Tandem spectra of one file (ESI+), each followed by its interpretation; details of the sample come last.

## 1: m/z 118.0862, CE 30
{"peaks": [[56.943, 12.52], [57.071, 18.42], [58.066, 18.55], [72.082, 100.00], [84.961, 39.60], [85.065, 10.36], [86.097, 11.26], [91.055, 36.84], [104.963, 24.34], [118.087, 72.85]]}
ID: Composition C5H12NO2+; not identified further. Likely class: Carboxylic acids and derivatives. (p = 1.00). Eluted at 678 s.
Peak assignments: 57.071 C4H9+ loss of CH3NO2; 58.066 C3H8N+ loss of C2H4O2; 72.082 C4H10N+ loss of CH2O2; 118.087 C5H12NO2+ (precursor)

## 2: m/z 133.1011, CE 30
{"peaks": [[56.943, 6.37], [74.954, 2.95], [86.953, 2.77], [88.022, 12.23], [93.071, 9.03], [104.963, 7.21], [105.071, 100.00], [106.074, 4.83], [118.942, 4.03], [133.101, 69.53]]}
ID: Composition C10H13+; not identified further. (p = 0.99). Eluted at 681 s.
Peak assignments: 93.071 C7H9+ loss of C3H4; 105.071 C8H9+ loss of C2H4; 133.101 C10H13+ (precursor)

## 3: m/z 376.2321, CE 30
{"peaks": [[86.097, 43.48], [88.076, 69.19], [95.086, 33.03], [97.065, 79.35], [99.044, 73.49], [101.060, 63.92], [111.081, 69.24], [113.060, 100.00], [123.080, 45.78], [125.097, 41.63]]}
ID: Ion formula probably C18H34NO7+. (p = 0.75). Eluted at 677 s.
Peak assignments: 86.097 C5H12N+; 88.076 C4H10NO+; 95.086 C7H11+; 97.065 C6H9O+; 99.044 C5H7O2+; 101.060 C5H9O2+; 111.081 C7H11O+; 113.060 C6H9O2+; 123.080 C8H11O+; 125.097 C8H13O+

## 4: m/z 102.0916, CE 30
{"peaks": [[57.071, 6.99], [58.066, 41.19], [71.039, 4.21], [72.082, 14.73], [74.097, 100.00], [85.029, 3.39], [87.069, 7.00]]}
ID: Composition C5H12NO+; not identified further. (p = 0.94). Eluted at 678 s.
Peak assignments: 57.071 C4H9+ loss of CH3NO; 58.066 C3H8N+ loss of C2H4O; 72.082 C4H10N+ loss of CH2O; 74.097 C4H12N+ loss of CO

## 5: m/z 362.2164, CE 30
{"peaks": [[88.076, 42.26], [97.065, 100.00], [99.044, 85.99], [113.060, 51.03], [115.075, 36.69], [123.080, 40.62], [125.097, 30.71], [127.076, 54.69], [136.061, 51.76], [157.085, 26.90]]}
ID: Ion formula probably C17H32NO7+. (p = 0.61). Eluted at 682 s.
Peak assignments: 97.065 C6H9O+; 99.044 C5H7O2+; 113.060 C6H9O2+; 115.075 C6H11O2+; 123.080 C8H11O+; 125.097 C8H13O+; 127.076 C7H11O2+

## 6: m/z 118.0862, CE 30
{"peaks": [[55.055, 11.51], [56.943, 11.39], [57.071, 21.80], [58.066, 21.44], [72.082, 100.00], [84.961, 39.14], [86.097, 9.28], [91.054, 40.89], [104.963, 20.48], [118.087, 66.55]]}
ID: Composition C5H12NO2+; not identified further. Likely class: Carboxylic acids and derivatives. (p = 1.00). Eluted at 692 s.
Peak assignments: 55.055 C4H7+ loss of CH5NO2; 57.071 C4H9+ loss of CH3NO2; 58.066 C3H8N+ loss of C2H4O2; 72.082 C4H10N+ loss of CH2O2; 118.087 C5H12NO2+ (precursor)

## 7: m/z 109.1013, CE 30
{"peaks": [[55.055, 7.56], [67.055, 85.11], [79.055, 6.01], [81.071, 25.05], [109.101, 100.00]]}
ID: Composition C8H13+; not identified further. (p = 1.00). Eluted at 682 s.
Peak assignments: 55.055 C4H7+ loss of C4H6; 67.055 C5H7+ loss of C3H6; 79.055 C6H7+ loss of C2H6; 81.071 C6H9+ loss of C2H4; 109.101 C8H13+ (precursor)

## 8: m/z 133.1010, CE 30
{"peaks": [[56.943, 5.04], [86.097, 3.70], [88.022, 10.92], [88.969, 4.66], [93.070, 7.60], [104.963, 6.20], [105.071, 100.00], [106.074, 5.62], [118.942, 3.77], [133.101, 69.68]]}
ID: Composition C10H13+; not identified further. (p = 0.99). Eluted at 691 s.
Peak assignments: 93.070 C7H9+ loss of C3H4; 105.071 C8H9+ loss of C2H4; 133.101 C10H13+ (precursor)

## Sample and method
Sample origin: Homo sapiens
Instrument: Agilent 6545 QTOF
Strain: MDA-MB-231
Genotype: KDM2B knockdown (shKDM2B)
Material: breast cancer cells
Extract: 80% methanol
This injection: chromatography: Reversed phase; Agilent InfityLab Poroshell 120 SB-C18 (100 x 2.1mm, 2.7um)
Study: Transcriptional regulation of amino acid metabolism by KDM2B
